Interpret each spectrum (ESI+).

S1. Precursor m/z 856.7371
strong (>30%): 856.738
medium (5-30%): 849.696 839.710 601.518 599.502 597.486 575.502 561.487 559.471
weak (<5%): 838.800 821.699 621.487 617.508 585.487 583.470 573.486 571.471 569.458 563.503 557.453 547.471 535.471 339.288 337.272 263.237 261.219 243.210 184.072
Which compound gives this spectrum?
Level 3: TG 51:5 | C54H94O6 | [M+NH4]+. tR 9.9 min.
Assigned peaks: 243.210: C18H27+; 261.219: C18H29O+; 263.237: C18H31O+; 337.272: C21H37O3+; 339.288: C21H39O3+; 535.471: C34H63O4+; 547.471: C35H63O4+; 557.453: C36H61O4+; 559.471: C36H63O4+; 561.487: C36H65O4+; 563.503: C36H67O4+; 569.458: C37H61O4+; 571.471: C37H63O4+; 573.486: C37H65O4+; 575.502: C37H67O4+; 583.470: C38H63O4+; 585.487: C38H65O4+; 597.486: C39H65O4+; 599.502: C39H67O4+; 601.518: C39H69O4+; 821.699: C54H93O5+ loss of H2O + NH3; 839.710: C54H95O6+ loss of NH3; 856.738: C54H98NO6+ precursor

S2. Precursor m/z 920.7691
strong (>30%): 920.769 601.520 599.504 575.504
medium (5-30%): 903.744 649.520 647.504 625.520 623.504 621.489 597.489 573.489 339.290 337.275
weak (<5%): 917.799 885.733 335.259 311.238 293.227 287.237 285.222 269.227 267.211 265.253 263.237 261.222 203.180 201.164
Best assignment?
[M+NH4]+ of TG 56:8, C59H98O6 (rule-based lipid annotation). tR 10.0 min.
Assigned peaks: 201.164: C15H21+; 203.180: C15H23+; 267.211: C20H27+; 269.227: C20H29+; 285.222: C20H29O+; 287.237: C20H31O+; 311.238: C22H31O+; 337.275: C21H37O3+; 339.290: C21H39O3+; 573.489: C37H65O4+; 575.504: C37H67O4+; 597.489: C39H65O4+; 599.504: C39H67O4+; 601.520: C39H69O4+; 621.489: C41H65O4+; 623.504: C41H67O4+; 625.520: C41H69O4+; 647.504: C43H67O4+; 649.520: C43H69O4+; 885.733: C59H97O5+ loss of H2O + NH3; 903.744: C59H99O6+ loss of NH3; 920.769: C59H102NO6+ precursor

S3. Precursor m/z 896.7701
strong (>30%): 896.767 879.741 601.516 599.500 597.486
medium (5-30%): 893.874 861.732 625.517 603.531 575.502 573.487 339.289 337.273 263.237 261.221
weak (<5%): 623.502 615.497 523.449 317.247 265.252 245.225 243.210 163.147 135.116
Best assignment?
triacylglycerol; TG 54:6; C57H98O6; [M+NH4]+. tR 10.1 min.
Assigned peaks: 243.210: C18H27+; 261.221: C18H29O+; 263.237: C18H31O+; 337.273: C21H37O3+; 339.289: C21H39O3+; 573.487: C37H65O4+; 575.502: C37H67O4+; 597.486: C39H65O4+; 599.500: C39H67O4+; 601.516: C39H69O4+; 603.531: C39H71O4+; 623.502: C41H67O4+; 625.517: C41H69O4+; 861.732: C57H97O5+ loss of H2O + NH3; 879.741: C57H99O6+ loss of NH3; 896.767: C57H102NO6+ precursor

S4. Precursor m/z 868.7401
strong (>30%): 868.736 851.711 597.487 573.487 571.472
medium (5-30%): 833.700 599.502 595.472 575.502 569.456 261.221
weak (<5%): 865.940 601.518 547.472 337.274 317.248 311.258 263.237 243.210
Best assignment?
Lipid: TG 52:6 (C55H94O6, [M+NH4]+). tR 9.8 min.
Assigned peaks: 261.221: C18H29O+; 311.258: C19H35O3+; 337.274: C21H37O3+; 569.456: C37H61O4+; 571.472: C37H63O4+; 573.487: C37H65O4+; 575.502: C37H67O4+; 595.472: C39H63O4+; 597.487: C39H65O4+; 599.502: C39H67O4+; 601.518: C39H69O4+; 833.700: C55H93O5+ loss of H2O + NH3; 851.711: C55H95O6+ loss of NH3; 868.736: C55H98NO6+ precursor

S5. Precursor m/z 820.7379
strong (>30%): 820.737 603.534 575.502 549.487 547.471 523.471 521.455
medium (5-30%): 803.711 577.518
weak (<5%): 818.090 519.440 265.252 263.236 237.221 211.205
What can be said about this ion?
Lipid: TG 48:2 (C51H94O6, [M+NH4]+). tR 10.1 min.
Assigned peaks: 521.455: C33H61O4+; 523.471: C33H63O4+; 547.471: C35H63O4+; 549.487: C35H65O4+; 575.502: C37H67O4+; 577.518: C37H69O4+; 603.534: C39H71O4+; 803.711: C51H95O6+ loss of NH3; 820.737: C51H98NO6+ precursor

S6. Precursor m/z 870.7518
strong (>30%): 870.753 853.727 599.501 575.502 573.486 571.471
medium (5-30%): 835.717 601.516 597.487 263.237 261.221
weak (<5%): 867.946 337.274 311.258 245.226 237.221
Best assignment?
Level 3: TG 52:5 | C55H96O6 | [M+NH4]+. tR 10.0 min.
Assigned peaks: 261.221: C18H29O+; 263.237: C18H31O+; 337.274: C21H37O3+; 571.471: C37H63O4+; 573.486: C37H65O4+; 575.502: C37H67O4+; 597.487: C39H65O4+; 599.501: C39H67O4+; 601.516: C39H69O4+; 835.717: C55H95O5+ loss of H2O + NH3; 853.727: C55H97O6+ loss of NH3; 870.753: C55H100NO6+ precursor

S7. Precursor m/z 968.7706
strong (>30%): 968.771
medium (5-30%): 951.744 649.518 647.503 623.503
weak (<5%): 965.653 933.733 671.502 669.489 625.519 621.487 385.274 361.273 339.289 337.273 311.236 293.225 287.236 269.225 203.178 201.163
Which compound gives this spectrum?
Level 3: TG 60:12 | C63H98O6 | [M+NH4]+. tR 9.9 min.
Assigned peaks: 203.178: C15H23+; 269.225: C20H29+; 287.236: C20H31O+; 311.236: C22H31O+; 337.273: C21H37O3+; 339.289: C21H39O3+; 621.487: C41H65O4+; 623.503: C41H67O4+; 647.503: C43H67O4+; 649.518: C43H69O4+; 669.489: C45H65O4+; 671.502: C45H67O4+; 951.744: C63H99O6+ loss of NH3; 968.771: C63H102NO6+ precursor

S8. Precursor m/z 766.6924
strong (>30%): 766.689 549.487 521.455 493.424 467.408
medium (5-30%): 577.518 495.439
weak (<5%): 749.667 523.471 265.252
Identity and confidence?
Lipid: TG 44:1 (C47H88O6, [M+NH4]+). Only the total of carbons and double bonds is known. tR 9.8 min.
Assigned peaks: 467.408: C29H55O4+; 493.424: C31H57O4+; 495.439: C31H59O4+; 521.455: C33H61O4+; 523.471: C33H63O4+; 549.487: C35H65O4+; 577.518: C37H69O4+ loss of C10H23NO2; 766.689: C47H92NO6+ precursor

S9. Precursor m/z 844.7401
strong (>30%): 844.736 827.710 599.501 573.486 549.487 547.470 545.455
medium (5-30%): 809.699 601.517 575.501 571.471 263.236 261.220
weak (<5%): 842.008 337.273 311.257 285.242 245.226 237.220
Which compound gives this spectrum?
triacylglycerol; TG 50:4; C53H94O6; [M+NH4]+. tR 9.9 min.
Assigned peaks: 261.220: C18H29O+; 263.236: C18H31O+; 545.455: C35H61O4+; 547.470: C35H63O4+; 549.487: C35H65O4+; 571.471: C37H63O4+; 573.486: C37H65O4+; 575.501: C37H67O4+; 599.501: C39H67O4+; 601.517: C39H69O4+; 809.699: C53H93O5+ loss of H2O + NH3; 827.710: C53H95O6+ loss of NH3; 844.736: C53H98NO6+ precursor

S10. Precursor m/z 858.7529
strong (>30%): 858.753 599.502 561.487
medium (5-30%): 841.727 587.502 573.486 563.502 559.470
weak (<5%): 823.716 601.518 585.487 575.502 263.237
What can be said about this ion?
Lipid: TG 51:4 (C54H96O6, [M+NH4]+). tR 10.1 min.
Assigned peaks: 559.470: C36H63O4+; 561.487: C36H65O4+; 563.502: C36H67O4+; 573.486: C37H65O4+; 575.502: C37H67O4+; 585.487: C38H65O4+; 587.502: C38H67O4+; 599.502: C39H67O4+; 601.518: C39H69O4+; 841.727: C54H97O6+ loss of NH3; 858.753: C54H100NO6+ precursor

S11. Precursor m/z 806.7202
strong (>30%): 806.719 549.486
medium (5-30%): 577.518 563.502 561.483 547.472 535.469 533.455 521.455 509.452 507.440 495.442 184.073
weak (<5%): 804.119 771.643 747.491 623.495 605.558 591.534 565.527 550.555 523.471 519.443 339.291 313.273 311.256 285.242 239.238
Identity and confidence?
[M+NH4]+ of TG 47:2, C50H92O6 (rule-based lipid annotation). tR 10.0 min.
Assigned peaks: 239.238: C16H31O+; 311.256: C19H35O3+; 313.273: C19H37O3+; 495.442: C31H59O4+; 507.440: C32H59O4+; 519.443: C33H59O4+; 521.455: C33H61O4+; 523.471: C33H63O4+; 533.455: C34H61O4+; 535.469: C34H63O4+; 547.472: C35H63O4+; 549.486: C35H65O4+; 550.555: C36H72NO2+; 561.483: C36H65O4+; 563.502: C36H67O4+; 577.518: C37H69O4+; 591.534: C38H71O4+; 806.719: C50H96NO6+ precursor

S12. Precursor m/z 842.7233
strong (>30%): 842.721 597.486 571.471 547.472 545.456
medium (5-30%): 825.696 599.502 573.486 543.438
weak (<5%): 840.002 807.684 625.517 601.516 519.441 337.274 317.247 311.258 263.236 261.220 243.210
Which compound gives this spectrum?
Level 3: TG 50:5 | C53H92O6 | [M+NH4]+. Only the total of carbons and double bonds is known. tR 9.7 min.
Assigned peaks: 261.220: C18H29O+; 543.438: C35H59O4+; 545.456: C35H61O4+; 547.472: C35H63O4+; 571.471: C37H63O4+; 573.486: C37H65O4+; 597.486: C39H65O4+; 599.502: C39H67O4+; 807.684: C53H91O5+ loss of H2O + NH3; 825.696: C53H93O6+ loss of NH3; 842.721: C53H96NO6+ precursor

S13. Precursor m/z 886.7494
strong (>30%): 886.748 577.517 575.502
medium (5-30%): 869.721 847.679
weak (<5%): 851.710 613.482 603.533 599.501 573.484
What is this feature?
Best ion formula, uncertain: C55H100NO7+. tR 9.8 min.
Assigned peaks: 575.502: C37H67O4+; 577.517: C37H69O4+; 613.482: C39H65O5+; 869.721: C55H97O7+ loss of NH3; 886.748: C55H100NO7+ precursor

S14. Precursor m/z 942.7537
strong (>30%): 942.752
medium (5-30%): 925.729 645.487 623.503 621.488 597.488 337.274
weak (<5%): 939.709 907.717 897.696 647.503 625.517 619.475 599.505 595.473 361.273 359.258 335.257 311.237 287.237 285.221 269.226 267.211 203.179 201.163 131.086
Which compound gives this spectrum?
[M+NH4]+ of TG 58:11, C61H96O6 (rule-based lipid annotation). tR 9.7 min.
Assigned peaks: 201.163: C15H21+; 203.179: C15H23+; 267.211: C20H27+; 269.226: C20H29+; 285.221: C20H29O+; 287.237: C20H31O+; 335.257: C21H35O3+; 337.274: C21H37O3+; 595.473: C39H63O4+; 597.488: C39H65O4+; 621.488: C41H65O4+; 623.503: C41H67O4+; 645.487: C43H65O4+; 647.503: C43H67O4+; 897.696: C59H93O6+ loss of C2H7N; 925.729: C61H97O6+ loss of NH3; 942.752: C61H100NO6+ precursor

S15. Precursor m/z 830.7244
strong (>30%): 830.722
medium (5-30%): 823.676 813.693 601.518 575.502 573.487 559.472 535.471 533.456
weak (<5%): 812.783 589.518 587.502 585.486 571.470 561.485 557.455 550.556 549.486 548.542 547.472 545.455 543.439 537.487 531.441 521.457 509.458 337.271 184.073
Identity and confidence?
Level 3: TG 49:4 | C52H92O6 | [M+NH4]+. Only the total of carbons and double bonds is known. tR 9.9 min.
Assigned peaks: 337.271: C21H37O3+; 509.458: C32H61O4+; 521.457: C33H61O4+; 531.441: C34H59O4+; 533.456: C34H61O4+; 535.471: C34H63O4+; 537.487: C34H65O4+; 543.439: C35H59O4+; 545.455: C35H61O4+; 547.472: C35H63O4+; 548.542: C36H70NO2+; 549.486: C35H65O4+; 550.556: C36H72NO2+; 557.455: C36H61O4+; 559.472: C36H63O4+; 561.485: C36H65O4+; 571.470: C37H63O4+; 573.487: C37H65O4+; 575.502: C37H67O4+; 585.486: C38H65O4+; 587.502: C38H67O4+; 589.518: C38H69O4+; 601.518: C39H69O4+; 813.693: C52H93O6+ loss of NH3; 830.722: C52H96NO6+ precursor

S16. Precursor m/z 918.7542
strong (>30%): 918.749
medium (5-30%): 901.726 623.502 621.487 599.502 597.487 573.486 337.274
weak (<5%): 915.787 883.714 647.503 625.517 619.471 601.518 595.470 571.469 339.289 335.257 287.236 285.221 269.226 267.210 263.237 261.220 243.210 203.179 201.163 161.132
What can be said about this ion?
Lipid: TG 56:9 (C59H96O6, [M+NH4]+). Sum composition; the individual chains are not resolved. tR 9.8 min.
Assigned peaks: 201.163: C15H21+; 203.179: C15H23+; 267.210: C20H27+; 269.226: C20H29+; 285.221: C20H29O+; 287.236: C20H31O+; 335.257: C21H35O3+; 337.274: C21H37O3+; 573.486: C37H65O4+; 597.487: C39H65O4+; 599.502: C39H67O4+; 619.471: C41H63O4+; 621.487: C41H65O4+; 623.502: C41H67O4+; 625.517: C41H69O4+; 647.503: C43H67O4+; 883.714: C59H95O5+ loss of H2O + NH3; 901.726: C59H97O6+ loss of NH3; 918.749: C59H100NO6+ precursor

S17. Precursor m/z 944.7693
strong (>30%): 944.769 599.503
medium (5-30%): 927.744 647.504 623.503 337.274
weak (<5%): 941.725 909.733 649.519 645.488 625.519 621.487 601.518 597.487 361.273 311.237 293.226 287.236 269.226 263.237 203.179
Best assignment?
[M+NH4]+ of TG 58:10, C61H98O6 (rule-based lipid annotation). tR 9.9 min.
Assigned peaks: 203.179: C15H23+; 269.226: C20H29+; 287.236: C20H31O+; 311.237: C22H31O+; 337.274: C21H37O3+; 597.487: C39H65O4+; 599.503: C39H67O4+; 621.487: C41H65O4+; 623.503: C41H67O4+; 625.519: C41H69O4+; 645.488: C43H65O4+; 647.504: C43H67O4+; 649.519: C43H69O4+; 927.744: C61H99O6+ loss of NH3; 944.769: C61H102NO6+ precursor

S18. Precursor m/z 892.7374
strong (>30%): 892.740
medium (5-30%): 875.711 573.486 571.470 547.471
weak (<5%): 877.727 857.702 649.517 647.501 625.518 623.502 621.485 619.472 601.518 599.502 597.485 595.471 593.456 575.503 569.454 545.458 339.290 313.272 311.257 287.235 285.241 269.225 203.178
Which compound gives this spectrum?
[M+NH4]+ of TG 54:8, C57H94O6 (rule-based lipid annotation). tR 9.8 min.
Assigned peaks: 269.225: C20H29+; 285.241: C17H33O3+; 287.235: C20H31O+; 311.257: C19H35O3+; 313.272: C19H37O3+; 339.290: C21H39O3+; 547.471: C35H63O4+; 569.454: C37H61O4+; 571.470: C37H63O4+; 573.486: C37H65O4+; 575.503: C37H67O4+; 593.456: C39H61O4+; 595.471: C39H63O4+; 597.485: C39H65O4+; 599.502: C39H67O4+; 601.518: C39H69O4+; 619.472: C41H63O4+; 621.485: C41H65O4+; 623.502: C41H67O4+; 625.518: C41H69O4+; 647.501: C43H67O4+; 649.517: C43H69O4+; 857.702: C57H93O5+ loss of H2O + NH3; 875.711: C57H95O6+ loss of NH3; 892.740: C57H98NO6+ precursor

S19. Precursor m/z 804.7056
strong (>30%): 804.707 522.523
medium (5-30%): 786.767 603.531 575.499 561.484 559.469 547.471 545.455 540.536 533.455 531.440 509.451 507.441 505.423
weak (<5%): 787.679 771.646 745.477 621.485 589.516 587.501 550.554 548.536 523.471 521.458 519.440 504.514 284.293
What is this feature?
Composition C50H94NO6+; not identified further. Likely class: Glycerolipids. tR 9.8 min.
Assigned peaks: 284.293: C18H38NO+; 504.514: C34H66NO+; 505.423: C32H57O4+; 507.441: C32H59O4+; 519.440: C33H59O4+; 521.458: C33H61O4+; 522.523: C34H68NO2+; 523.471: C33H63O4+; 531.440: C34H59O4+; 533.455: C34H61O4+; 540.536: C34H70NO3+; 545.455: C35H61O4+; 547.471: C35H63O4+; 548.536: C36H70NO2+; 550.554: C36H72NO2+; 559.469: C36H63O4+; 561.484: C36H65O4+; 575.499: C37H67O4+; 587.501: C38H67O4+; 589.516: C38H69O4+; 603.531: C39H71O4+; 787.679: C50H91O6+ loss of NH3; 804.707: C50H94NO6+ precursor

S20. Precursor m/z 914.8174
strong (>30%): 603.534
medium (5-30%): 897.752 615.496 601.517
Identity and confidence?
Ion C58H108NO6+, likely [M+NH4]+ of C58H104O6; structure open. Likely class: Glycerolipids. tR 10.0 min.
Assigned peaks: 601.517: C39H69O4+; 603.534: C39H71O4+; 615.496: C39H67O5+

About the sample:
Source: Homo sapiens
Preparation in this study: Serum lipid extraction.
Clinical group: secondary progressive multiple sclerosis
Material: serum
Method: LC-QTOF positive mode
Dataset: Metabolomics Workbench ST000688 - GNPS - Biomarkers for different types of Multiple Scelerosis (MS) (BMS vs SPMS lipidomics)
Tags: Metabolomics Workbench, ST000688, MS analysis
